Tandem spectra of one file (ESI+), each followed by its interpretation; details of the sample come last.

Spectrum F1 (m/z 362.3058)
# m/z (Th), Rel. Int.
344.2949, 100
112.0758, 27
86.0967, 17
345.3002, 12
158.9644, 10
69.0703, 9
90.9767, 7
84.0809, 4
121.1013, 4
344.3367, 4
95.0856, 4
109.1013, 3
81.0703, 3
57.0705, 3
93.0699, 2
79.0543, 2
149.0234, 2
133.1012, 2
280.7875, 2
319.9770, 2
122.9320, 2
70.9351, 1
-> Ion formula C23H40NO2+; adduct and structure open. Estimated probability 1.00. Eluted at 805 s.
Annotated peaks: 344.2949: C23H38NO+; 112.0758: C6H10NO+; 86.0967: C5H12N+; 69.0703: C5H9+

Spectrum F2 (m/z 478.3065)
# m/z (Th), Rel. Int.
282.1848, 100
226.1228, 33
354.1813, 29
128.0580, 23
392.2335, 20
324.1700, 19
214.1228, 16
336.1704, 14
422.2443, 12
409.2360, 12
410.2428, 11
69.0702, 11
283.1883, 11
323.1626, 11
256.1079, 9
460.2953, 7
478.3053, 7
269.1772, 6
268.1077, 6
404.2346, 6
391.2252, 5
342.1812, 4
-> C29H40N3O3+; most likely C29H39N3O3 as [M+H]+. No structure assigned. Estimated probability 0.98. Eluted at 755 s.
Annotated peaks: 478.3053: C29H40N3O3+ precursor; 460.2953: C29H38N3O2+; 422.2443: C25H32N3O3+; 410.2428: C24H32N3O3+; 409.2360: C24H31N3O3+•; 404.2346: C25H30N3O2+; 392.2335: C24H30N3O2+; 354.1813: C20H24N3O3+; 336.1704: C20H22N3O2+; 324.1700: C19H22N3O2+; 323.1626: C19H21N3O2+•; 282.1848: C19H24NO+; 268.1077: C15H14N3O2+; 256.1079: C14H14N3O2+; 226.1228: C15H16NO+; 214.1228: C14H16NO+; 69.0702: C5H9+

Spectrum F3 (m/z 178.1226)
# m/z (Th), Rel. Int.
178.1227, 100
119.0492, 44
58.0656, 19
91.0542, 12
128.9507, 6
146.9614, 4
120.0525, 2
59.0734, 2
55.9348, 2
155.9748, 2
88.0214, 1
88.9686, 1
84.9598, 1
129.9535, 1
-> Ion formula C11H16NO+; adduct and structure open. Estimated probability 1.00. Eluted at 780 s.
Possible structures for C11H16NO [M]+ (probability): (3-formylphenyl)methyl-trimethylazanium, C[N+](C)(C)Cc1cccc(C=O)c1 0.34; (2-formylphenyl)methyl-trimethylazanium, C[N+](C)(C)Cc1ccccc1C=O 0.27; trimethyl(phenacyl)azanium, C[N+](C)(C)CC(=O)c1ccccc1 0.16; (4-formylphenyl)methyl-trimethylazanium, C[N+](C)(C)Cc1ccc(C=O)cc1 0.04; none of these 0.19
Annotated peaks: 178.1227: C11H16NO+ precursor; 119.0492: C8H7O+; 91.0542: C7H7+; 58.0656: C3H8N+

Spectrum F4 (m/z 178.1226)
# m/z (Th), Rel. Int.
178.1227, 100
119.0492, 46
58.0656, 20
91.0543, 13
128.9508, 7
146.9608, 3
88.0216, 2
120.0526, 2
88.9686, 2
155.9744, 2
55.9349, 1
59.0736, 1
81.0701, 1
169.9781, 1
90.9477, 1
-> Ion formula C11H16NO+; adduct and structure open. Estimated probability 1.00. Eluted at 791 s.
Possible structures for C11H16NO [M]+ (probability): (3-formylphenyl)methyl-trimethylazanium, C[N+](C)(C)Cc1cccc(C=O)c1 0.34; (2-formylphenyl)methyl-trimethylazanium, C[N+](C)(C)Cc1ccccc1C=O 0.27; trimethyl(phenacyl)azanium, C[N+](C)(C)CC(=O)c1ccccc1 0.16; (4-formylphenyl)methyl-trimethylazanium, C[N+](C)(C)Cc1ccc(C=O)cc1 0.04; none of these 0.19
Annotated peaks: 178.1227: C11H16NO+ precursor; 119.0492: C8H7O+; 91.0543: C7H7+; 58.0656: C3H8N+

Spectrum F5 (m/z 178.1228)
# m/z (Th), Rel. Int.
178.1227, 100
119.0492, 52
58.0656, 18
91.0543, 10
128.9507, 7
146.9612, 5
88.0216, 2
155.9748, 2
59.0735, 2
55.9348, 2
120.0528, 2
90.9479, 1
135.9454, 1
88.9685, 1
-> Ion formula C11H16NO+; adduct and structure open. Estimated probability 1.00. Eluted at 812 s.
Possible structures for C11H16NO [M]+ (probability): (3-formylphenyl)methyl-trimethylazanium, C[N+](C)(C)Cc1cccc(C=O)c1 0.34; (2-formylphenyl)methyl-trimethylazanium, C[N+](C)(C)Cc1ccccc1C=O 0.27; trimethyl(phenacyl)azanium, C[N+](C)(C)CC(=O)c1ccccc1 0.16; (4-formylphenyl)methyl-trimethylazanium, C[N+](C)(C)Cc1ccc(C=O)cc1 0.04; none of these 0.19
Annotated peaks: 178.1227: C11H16NO+ precursor; 119.0492: C8H7O+; 91.0543: C7H7+; 58.0656: C3H8N+

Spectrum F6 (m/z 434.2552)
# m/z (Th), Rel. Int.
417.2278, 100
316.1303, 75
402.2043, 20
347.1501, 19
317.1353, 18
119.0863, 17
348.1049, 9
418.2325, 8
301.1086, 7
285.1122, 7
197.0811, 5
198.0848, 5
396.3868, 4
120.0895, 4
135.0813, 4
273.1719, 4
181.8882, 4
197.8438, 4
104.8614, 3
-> Level 3: C24H32O6 | [M+NH4]+ | schisandrin A or isomer | CC1Cc2cc(OC)c(OC)c(OC)c2-c2c(cc(OC)c(OC)c2OC)CC1C. Eluted at 798 s.
Annotated peaks: 417.2278: C24H33O6+; 402.2043: C23H30O6+•; 347.1501: C19H23O6+; 316.1303: C18H20O5+•

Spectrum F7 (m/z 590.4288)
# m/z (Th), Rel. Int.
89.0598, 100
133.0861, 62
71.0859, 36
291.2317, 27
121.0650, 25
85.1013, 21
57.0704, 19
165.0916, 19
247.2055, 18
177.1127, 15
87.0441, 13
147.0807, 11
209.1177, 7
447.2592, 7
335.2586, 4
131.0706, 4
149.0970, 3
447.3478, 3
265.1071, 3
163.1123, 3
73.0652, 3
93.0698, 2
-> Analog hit: Nonoxynol-9 | CCCCCCCCCc1ccc(OCCOCCOCCOCCOCCOCCOCCOCCOCCO)cc1 | [M+NH4]+ | delta -44.0262 | -C2H4O. That gives C31H56O9 ([M+NH4]+). Eluted at 770 s.
Annotated peaks: 447.2592: C22H39O9+; 291.2317: C19H31O2+; 247.2055: C17H27O+; 209.1177: C12H17O3+; 165.0916: C10H13O2+; 163.1123: C11H15O+; 149.0970: C10H13O+; 147.0807: C10H11O+; 131.0706: C6H11O3+; 121.0650: C8H9O+; 93.0698: C7H9+; 87.0441: C4H7O2+; 85.1013: C6H13+; 71.0859: C5H11+; 57.0704: C4H9+

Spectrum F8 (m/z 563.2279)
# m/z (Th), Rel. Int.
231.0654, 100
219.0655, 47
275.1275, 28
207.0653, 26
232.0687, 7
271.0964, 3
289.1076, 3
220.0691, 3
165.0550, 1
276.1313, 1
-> No annotation. Eluted at 797 s.

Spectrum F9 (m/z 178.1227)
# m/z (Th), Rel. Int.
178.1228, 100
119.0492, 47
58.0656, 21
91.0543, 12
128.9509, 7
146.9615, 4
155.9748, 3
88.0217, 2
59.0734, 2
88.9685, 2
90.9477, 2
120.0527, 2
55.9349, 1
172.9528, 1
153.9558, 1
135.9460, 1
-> Ion formula C11H16NO+; adduct and structure open. Estimated probability 1.00. Eluted at 770 s.
Possible structures for C11H16NO [M]+ (probability): (3-formylphenyl)methyl-trimethylazanium, C[N+](C)(C)Cc1cccc(C=O)c1 0.34; (2-formylphenyl)methyl-trimethylazanium, C[N+](C)(C)Cc1ccccc1C=O 0.27; trimethyl(phenacyl)azanium, C[N+](C)(C)CC(=O)c1ccccc1 0.16; (4-formylphenyl)methyl-trimethylazanium, C[N+](C)(C)Cc1ccc(C=O)cc1 0.04; none of these 0.19
Annotated peaks: 178.1228: C11H16NO+ precursor; 119.0492: C8H7O+; 91.0543: C7H7+; 58.0656: C3H8N+

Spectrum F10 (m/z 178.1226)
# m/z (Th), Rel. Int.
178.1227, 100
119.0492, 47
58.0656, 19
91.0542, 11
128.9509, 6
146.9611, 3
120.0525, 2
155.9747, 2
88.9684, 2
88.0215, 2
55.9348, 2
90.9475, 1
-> Ion formula C11H16NO+; adduct and structure open. Estimated probability 1.00. Eluted at 749 s.
Possible structures for C11H16NO [M]+ (probability): (3-formylphenyl)methyl-trimethylazanium, C[N+](C)(C)Cc1cccc(C=O)c1 0.34; (2-formylphenyl)methyl-trimethylazanium, C[N+](C)(C)Cc1ccccc1C=O 0.27; trimethyl(phenacyl)azanium, C[N+](C)(C)CC(=O)c1ccccc1 0.16; (4-formylphenyl)methyl-trimethylazanium, C[N+](C)(C)Cc1ccc(C=O)cc1 0.04; none of these 0.19
Annotated peaks: 178.1227: C11H16NO+ precursor; 119.0492: C8H7O+; 91.0542: C7H7+; 58.0656: C3H8N+

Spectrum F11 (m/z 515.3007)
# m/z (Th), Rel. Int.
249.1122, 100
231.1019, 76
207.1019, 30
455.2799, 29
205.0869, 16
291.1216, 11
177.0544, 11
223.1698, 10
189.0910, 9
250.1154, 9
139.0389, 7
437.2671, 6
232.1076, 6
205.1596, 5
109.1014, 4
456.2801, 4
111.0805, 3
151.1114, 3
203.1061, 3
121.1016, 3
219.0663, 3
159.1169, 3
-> Ion formula C30H43O7+; adduct and structure open. Estimated probability 0.99. Eluted at 764 s.
Possible structures (probability): Cochlioquinone A, CCC(C)C(OC(C)=O)C(C)C1=CC(=O)C2=C(OC3(C)CCC4OC(C(C)(C)O)CCC4(C)C3C2O)C1=O as [M+H-H2O]+ 0.23; Stemphone C, CC=C(C)C(OC(C)=O)C(C)C1=CC(=O)C2=C(OC3(C)CCC4OC(C(C)(C)O)CCC4(C)C3C2)C1=O as [M+H]+ 0.08; none of these 0.69
Annotated peaks: 455.2799: C28H39O5+; 437.2671: C28H37O4+; 291.1216: C16H19O5+; 249.1122: C14H17O4+; 231.1019: C14H15O3+; 223.1698: C14H23O2+; 207.1019: C12H15O3+; 205.1596: C14H21O+; 205.0869: C12H13O3+; 189.0910: C12H13O2+; 177.0544: C10H9O3+; 139.0389: C7H7O3+

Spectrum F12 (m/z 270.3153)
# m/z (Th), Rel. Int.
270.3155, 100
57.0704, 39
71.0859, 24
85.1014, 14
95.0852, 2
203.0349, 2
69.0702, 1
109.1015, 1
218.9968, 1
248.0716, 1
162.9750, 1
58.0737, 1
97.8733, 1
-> Ion formula C18H40N+; adduct and structure open. Estimated probability 1.00. Eluted at 768 s.
Annotated peaks: 270.3155: C18H40N+ precursor; 85.1014: C6H13+; 71.0859: C5H11+; 57.0704: C4H9+

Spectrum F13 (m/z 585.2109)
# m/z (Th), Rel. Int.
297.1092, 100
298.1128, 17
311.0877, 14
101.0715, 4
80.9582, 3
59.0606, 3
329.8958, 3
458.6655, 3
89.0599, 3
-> No annotation. Eluted at 797 s.

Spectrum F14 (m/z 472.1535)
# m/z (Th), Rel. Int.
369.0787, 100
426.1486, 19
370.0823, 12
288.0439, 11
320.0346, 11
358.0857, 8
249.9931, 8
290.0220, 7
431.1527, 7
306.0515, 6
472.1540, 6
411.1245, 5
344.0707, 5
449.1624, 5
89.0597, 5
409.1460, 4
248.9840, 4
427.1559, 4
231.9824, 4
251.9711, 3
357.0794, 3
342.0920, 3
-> Unknown. Eluted at 755 s.

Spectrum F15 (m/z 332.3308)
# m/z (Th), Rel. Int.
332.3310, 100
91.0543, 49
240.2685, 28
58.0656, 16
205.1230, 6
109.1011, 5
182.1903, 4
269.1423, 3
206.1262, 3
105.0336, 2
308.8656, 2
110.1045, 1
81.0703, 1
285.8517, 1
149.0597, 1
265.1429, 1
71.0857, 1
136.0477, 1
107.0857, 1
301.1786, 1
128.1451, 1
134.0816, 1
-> [M]+ of C23H42N: Benzyl-dimethyl-tetradecylammonium, CCCCCCCCCCCCCC[N+](C)(C)Cc1ccccc1, or an isomer much like it. Class: Benzene and substituted derivatives. Estimated probability 0.92. Eluted at 749 s.
Possible structures for C23H42N [M]+ (probability): Benzyl-dimethyl-tetradecylammonium, CCCCCCCCCCCCCC[N+](C)(C)Cc1ccccc1 0.92; none of these 0.08
Annotated peaks: 332.3310: C23H42N+ precursor; 240.2685: C16H34N+; 182.1903: C12H24N+; 109.1011: C8H13+; 91.0543: C7H7+; 58.0656: C3H8N+

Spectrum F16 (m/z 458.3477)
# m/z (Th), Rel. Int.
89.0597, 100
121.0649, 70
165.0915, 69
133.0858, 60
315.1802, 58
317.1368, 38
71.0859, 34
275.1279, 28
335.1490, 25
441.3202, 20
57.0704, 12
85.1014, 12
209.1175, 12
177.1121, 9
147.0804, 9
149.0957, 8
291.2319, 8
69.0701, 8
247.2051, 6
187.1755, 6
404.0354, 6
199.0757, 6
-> Ion formula C25H48NO6+; adduct and structure open. Estimated probability 1.00. Eluted at 800 s.
Annotated peaks: 441.3202: C25H45O6+; 315.1802: C16H27O6+; 247.2051: C17H27O+; 209.1175: C12H17O3+; 199.0757: C13H11O2+; 165.0915: C10H13O2+; 149.0957: C10H13O+; 147.0804: C10H11O+; 121.0649: C8H9O+; 85.1014: C6H13+; 71.0859: C5H11+; 69.0701: C5H9+; 57.0704: C4H9+

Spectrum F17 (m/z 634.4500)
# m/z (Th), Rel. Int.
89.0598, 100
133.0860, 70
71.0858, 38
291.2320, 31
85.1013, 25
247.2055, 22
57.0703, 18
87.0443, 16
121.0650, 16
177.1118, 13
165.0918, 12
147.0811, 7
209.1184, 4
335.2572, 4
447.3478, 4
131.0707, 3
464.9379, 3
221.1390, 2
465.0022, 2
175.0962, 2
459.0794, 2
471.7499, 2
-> [M+NH4]+, C33H60O10, CCCCCCCCCc1ccc(OCCOCCOCCOCCOCCOCCOCCOCCOCCO)cc1, Nonoxynol-9 [level 2] A positional isomer or stereoisomer could give the same spectrum. Eluted at 767 s.
Annotated peaks: 335.2572: C21H35O3+; 291.2320: C19H31O2+; 247.2055: C17H27O+; 221.1390: C10H21O5+; 209.1184: C12H17O3+; 177.1118: C8H17O4+; 175.0962: C8H15O4+; 165.0918: C10H13O2+; 147.0811: C10H11O+; 133.0860: C6H13O3+; 131.0707: C6H11O3+; 121.0650: C8H9O+; 89.0598: C4H9O2+; 87.0443: C4H7O2+; 85.1013: C6H13+; 71.0858: C5H11+; 57.0703: C4H9+

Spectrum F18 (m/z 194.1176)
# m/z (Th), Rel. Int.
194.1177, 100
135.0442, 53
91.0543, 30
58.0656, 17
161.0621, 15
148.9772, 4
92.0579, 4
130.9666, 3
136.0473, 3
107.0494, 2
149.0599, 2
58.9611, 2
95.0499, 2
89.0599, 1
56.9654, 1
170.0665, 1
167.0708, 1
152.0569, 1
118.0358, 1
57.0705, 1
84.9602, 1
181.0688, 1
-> Ion formula C11H16NO2+; adduct and structure open. Estimated probability 1.00. Eluted at 760 s.
Possible structures for C11H16NO2 [M]+ (probability): benzyl-(carboxymethyl)-dimethylazanium, C[N+](C)(CC(=O)O)Cc1ccccc1 0.06; (4-carboxyphenyl)methyl-trimethylazanium, C[N+](C)(C)Cc1ccc(C(=O)O)cc1 0.04; none of these 0.90
Annotated peaks: 194.1177: C11H16NO2+ precursor; 135.0442: C8H7O2+; 107.0494: C7H7O+; 91.0543: C7H7+; 58.0656: C3H8N+

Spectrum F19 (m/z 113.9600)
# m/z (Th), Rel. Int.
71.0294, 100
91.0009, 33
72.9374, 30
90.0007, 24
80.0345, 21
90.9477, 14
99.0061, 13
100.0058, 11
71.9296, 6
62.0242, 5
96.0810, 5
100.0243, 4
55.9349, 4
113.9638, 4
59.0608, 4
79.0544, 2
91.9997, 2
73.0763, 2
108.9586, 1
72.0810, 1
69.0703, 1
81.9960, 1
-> Not annotated. Eluted at 778 s.

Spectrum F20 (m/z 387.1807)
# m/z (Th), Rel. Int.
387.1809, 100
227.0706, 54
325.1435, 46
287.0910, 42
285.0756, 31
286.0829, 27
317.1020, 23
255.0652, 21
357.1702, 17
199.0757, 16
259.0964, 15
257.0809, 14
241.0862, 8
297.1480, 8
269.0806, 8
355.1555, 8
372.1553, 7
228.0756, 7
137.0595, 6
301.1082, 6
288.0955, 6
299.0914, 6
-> Ion formula C22H27O6+; adduct and structure open. Estimated probability 1.00. Eluted at 744 s.
Annotated peaks: 387.1809: C22H27O6+ precursor; 372.1553: C21H24O6+•; 357.1702: C21H25O5+; 355.1555: C21H23O5+; 325.1435: C20H21O4+; 317.1020: C17H17O6+; 301.1082: C17H17O5+; 299.0914: C17H15O5+; 297.1480: C19H21O3+; 287.0910: C16H15O5+; 286.0829: C16H14O5+•; 285.0756: C16H13O5+; 269.0806: C16H13O4+; 259.0964: C15H15O4+; 257.0809: C15H13O4+; 255.0652: C15H11O4+; 241.0862: C15H13O3+; 227.0706: C14H11O3+; 199.0757: C13H11O2+; 137.0595: C8H9O2+

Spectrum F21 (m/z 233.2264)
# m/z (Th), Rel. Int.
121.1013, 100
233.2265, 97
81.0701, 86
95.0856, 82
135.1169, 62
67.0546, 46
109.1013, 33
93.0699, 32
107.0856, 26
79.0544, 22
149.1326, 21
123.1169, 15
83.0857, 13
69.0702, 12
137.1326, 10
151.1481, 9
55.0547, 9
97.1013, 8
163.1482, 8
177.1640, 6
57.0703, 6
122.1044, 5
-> Ion formula C17H29+; adduct and structure open. Estimated probability 1.00. Eluted at 792 s.
Annotated peaks: 233.2265: C17H29+ precursor; 177.1640: C13H21+; 163.1482: C12H19+; 151.1481: C11H19+; 149.1326: C11H17+; 137.1326: C10H17+; 135.1169: C10H15+; 123.1169: C9H15+; 121.1013: C9H13+; 109.1013: C8H13+; 107.0856: C8H11+; 97.1013: C7H13+; 95.0856: C7H11+; 93.0699: C7H9+; 83.0857: C6H11+; 81.0701: C6H9+; 79.0544: C6H7+; 69.0702: C5H9+; 67.0546: C5H7+; 57.0703: C4H9+; 55.0547: C4H7+

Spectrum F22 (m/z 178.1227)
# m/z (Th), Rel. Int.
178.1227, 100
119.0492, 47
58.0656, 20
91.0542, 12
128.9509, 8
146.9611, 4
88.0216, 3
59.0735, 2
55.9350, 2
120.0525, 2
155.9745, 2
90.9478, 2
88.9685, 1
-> Ion formula C11H16NO+; adduct and structure open. Estimated probability 1.00. Eluted at 802 s.
Possible structures for C11H16NO [M]+ (probability): (3-formylphenyl)methyl-trimethylazanium, C[N+](C)(C)Cc1cccc(C=O)c1 0.34; (2-formylphenyl)methyl-trimethylazanium, C[N+](C)(C)Cc1ccccc1C=O 0.27; trimethyl(phenacyl)azanium, C[N+](C)(C)CC(=O)c1ccccc1 0.16; (4-formylphenyl)methyl-trimethylazanium, C[N+](C)(C)Cc1ccc(C=O)cc1 0.04; none of these 0.19
Annotated peaks: 178.1227: C11H16NO+ precursor; 119.0492: C8H7O+; 91.0542: C7H7+; 58.0656: C3H8N+

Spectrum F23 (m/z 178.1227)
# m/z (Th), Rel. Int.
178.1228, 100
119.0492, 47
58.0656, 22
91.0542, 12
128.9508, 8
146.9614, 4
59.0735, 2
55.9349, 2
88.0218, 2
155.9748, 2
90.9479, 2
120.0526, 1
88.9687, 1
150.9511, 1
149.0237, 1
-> Ion formula C11H16NO+; adduct and structure open. Estimated probability 1.00. Eluted at 759 s.
Possible structures for C11H16NO [M]+ (probability): (3-formylphenyl)methyl-trimethylazanium, C[N+](C)(C)Cc1cccc(C=O)c1 0.34; (2-formylphenyl)methyl-trimethylazanium, C[N+](C)(C)Cc1ccccc1C=O 0.27; trimethyl(phenacyl)azanium, C[N+](C)(C)CC(=O)c1ccccc1 0.16; (4-formylphenyl)methyl-trimethylazanium, C[N+](C)(C)Cc1ccc(C=O)cc1 0.04; none of these 0.19
Annotated peaks: 178.1228: C11H16NO+ precursor; 119.0492: C8H7O+; 91.0542: C7H7+; 58.0656: C3H8N+

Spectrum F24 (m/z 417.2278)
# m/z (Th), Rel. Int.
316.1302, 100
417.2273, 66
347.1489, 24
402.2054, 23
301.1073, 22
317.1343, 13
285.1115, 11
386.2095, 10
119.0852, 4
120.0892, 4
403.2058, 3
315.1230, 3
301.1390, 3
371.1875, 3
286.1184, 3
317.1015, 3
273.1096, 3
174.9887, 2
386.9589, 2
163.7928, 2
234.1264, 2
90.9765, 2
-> Level 2: schisandrin A | C24H32O6 | [M+H]+ | COc1cc2c(c(OC)c1OC)-c1c(cc(OC)c(OC)c1OC)CC(C)C(C)C2. Eluted at 799 s.
Annotated peaks: 417.2273: C24H33O6+ precursor; 402.2054: C23H30O6+•; 347.1489: C19H23O6+; 317.1015: C17H17O6+; 316.1302: C18H20O5+•; 315.1230: C18H19O5+; 301.1073: C17H17O5+; 285.1115: C17H17O4+

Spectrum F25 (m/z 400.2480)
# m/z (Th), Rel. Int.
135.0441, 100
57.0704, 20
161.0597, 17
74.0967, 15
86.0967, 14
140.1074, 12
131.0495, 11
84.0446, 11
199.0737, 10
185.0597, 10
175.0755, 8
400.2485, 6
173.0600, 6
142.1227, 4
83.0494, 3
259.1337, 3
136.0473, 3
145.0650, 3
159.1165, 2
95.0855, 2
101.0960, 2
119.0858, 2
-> C24H34NO4+; most likely C24H33NO4 as [M+H]+. No structure assigned. Estimated probability 0.92. Eluted at 802 s.
Possible structures for C24H33NO4 [M+H]+ (probability): CC(C)CNC(=O)C=CC1OC1CCCCCCC=Cc1ccc2c(c1)OCO2 (in silico) 0.18; CC(C)CNC(=O)C=CCC(=O)CCCCCCC=Cc1ccc2c(c1)OCO2 (in silico) 0.03; none of these 0.79
Annotated peaks: 400.2485: C24H34NO4+ precursor; 185.0597: C12H9O2+; 175.0755: C11H11O2+; 173.0600: C11H9O2+; 161.0597: C10H9O2+; 140.1074: C8H14NO+; 135.0441: C8H7O2+; 131.0495: C9H7O+; 86.0967: C5H12N+; 84.0446: C4H6NO+; 74.0967: C4H12N+; 57.0704: C4H9+

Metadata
Instrument: Q-Exactive plus
Study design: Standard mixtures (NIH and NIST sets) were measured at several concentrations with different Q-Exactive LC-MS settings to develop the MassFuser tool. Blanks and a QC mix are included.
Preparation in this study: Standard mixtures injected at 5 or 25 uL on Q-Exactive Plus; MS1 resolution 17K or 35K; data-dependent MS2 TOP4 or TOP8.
Run type: standard
Method: MS1 resolution 17K, TOP4
Dose: concentration level 1
Material: NIH standard mixture
Title: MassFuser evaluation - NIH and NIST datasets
